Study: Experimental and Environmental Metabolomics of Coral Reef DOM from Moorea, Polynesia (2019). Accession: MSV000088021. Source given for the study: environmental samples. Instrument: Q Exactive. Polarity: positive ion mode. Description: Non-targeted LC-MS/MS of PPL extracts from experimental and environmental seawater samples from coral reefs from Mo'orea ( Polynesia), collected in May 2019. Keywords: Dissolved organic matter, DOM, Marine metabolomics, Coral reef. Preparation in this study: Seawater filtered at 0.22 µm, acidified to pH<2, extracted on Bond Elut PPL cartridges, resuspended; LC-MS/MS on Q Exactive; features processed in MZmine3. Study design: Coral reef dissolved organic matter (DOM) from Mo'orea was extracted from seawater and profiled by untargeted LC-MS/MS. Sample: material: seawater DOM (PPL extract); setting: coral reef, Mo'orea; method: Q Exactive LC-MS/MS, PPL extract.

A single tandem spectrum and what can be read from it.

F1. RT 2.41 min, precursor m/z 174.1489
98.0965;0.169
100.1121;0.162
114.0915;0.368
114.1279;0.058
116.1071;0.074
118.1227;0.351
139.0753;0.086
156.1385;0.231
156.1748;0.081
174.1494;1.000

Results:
F1 (174.1489): Ion formula C9H20NO2+; adduct and structure open.
Peak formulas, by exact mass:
- 174.1494: C9H20NO2+ (precursor)
- 156.1385: C9H18NO+
- 118.1227: C6H16NO+
- 116.1071: C6H14NO+
- 114.1279: C7H16N+
- 114.0915: C6H12NO+
- 100.1121: C6H14N+
- 98.0965: C6H12N+
